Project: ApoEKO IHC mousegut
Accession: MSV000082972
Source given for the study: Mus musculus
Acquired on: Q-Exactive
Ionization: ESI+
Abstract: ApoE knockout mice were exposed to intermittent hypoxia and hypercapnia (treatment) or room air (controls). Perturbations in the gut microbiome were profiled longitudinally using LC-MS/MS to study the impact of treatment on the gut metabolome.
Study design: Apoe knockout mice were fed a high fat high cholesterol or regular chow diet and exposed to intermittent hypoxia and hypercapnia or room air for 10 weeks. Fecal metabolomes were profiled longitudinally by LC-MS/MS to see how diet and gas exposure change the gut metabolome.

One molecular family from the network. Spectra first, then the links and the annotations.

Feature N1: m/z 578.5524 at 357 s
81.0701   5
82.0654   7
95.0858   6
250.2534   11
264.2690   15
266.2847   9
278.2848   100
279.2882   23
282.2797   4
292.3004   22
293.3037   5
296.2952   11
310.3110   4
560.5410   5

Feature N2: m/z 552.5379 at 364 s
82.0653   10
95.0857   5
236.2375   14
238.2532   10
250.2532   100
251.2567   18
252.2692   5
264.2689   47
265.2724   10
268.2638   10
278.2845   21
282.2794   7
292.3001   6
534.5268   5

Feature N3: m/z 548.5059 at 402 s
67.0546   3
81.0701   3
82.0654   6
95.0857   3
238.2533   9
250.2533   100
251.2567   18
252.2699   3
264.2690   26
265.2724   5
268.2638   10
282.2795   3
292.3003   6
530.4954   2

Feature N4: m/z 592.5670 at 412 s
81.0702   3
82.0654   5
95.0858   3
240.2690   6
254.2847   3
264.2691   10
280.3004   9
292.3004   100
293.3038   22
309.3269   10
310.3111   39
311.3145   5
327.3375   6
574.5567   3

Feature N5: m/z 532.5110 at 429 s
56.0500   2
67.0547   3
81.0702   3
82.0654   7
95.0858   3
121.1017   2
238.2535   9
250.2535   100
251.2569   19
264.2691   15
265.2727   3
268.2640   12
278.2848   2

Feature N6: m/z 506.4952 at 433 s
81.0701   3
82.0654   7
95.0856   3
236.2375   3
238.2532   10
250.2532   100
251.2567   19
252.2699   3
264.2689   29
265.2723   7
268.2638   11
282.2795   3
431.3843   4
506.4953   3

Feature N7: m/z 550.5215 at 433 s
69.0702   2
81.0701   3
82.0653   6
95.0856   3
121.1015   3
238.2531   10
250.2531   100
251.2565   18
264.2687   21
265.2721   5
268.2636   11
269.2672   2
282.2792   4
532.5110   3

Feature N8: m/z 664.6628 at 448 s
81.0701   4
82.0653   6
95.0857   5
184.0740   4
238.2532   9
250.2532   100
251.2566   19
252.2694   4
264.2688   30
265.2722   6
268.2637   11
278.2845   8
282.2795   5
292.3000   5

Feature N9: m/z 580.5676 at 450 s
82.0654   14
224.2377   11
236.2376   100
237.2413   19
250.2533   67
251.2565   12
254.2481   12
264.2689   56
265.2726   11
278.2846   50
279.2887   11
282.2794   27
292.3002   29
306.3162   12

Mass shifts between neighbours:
N5 to N7: +18.0105, +H2O
N7 to N8: +114.1413, +C8H18
N3 to N7: +2.0156, +H2
N6 to N7: +44.0262, +C2H4O
N7 to N2: +2.0164, +H2
N7 to N4: +42.0455, +C3H6
N7 to N1: +28.0309, +C2H4
N2 to N9: +28.0297, +C2H4

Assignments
N7: Likely formula C35H67NO3 ([M+H]+, ion C35H68NO3+). Class: Sphingolipids.
N5: Likely formula C35H67NO3 ([M+H-H2O]+, ion C35H66NO2+). Class: Sphingolipids.
N8: Likely formula C43H85NO3 ([M+H]+, ion C43H86NO3+).
N3: Likely formula C35H65NO3 ([M+H]+, ion C35H66NO3+).
N6: Likely formula C33H65NO3 ([M+H-H2O]+, ion C33H64NO2+). Class: Sphingolipids.
N2: [M+H]+ of Cer 35:1;O2, C35H69NO3 (rule-based lipid annotation).
N4: C38H73NO3, [M+H]+: Cer 20:1;O2/18:1 or an isomer (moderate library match). Double-bond positions are not determined. (ceramide)
N1: Likely formula C37H71NO3 ([M+H]+, ion C37H72NO3+). Class: Sphingolipids.
N9: Lipid: Cer 37:1;O2 (C37H73NO3, [M+H]+).
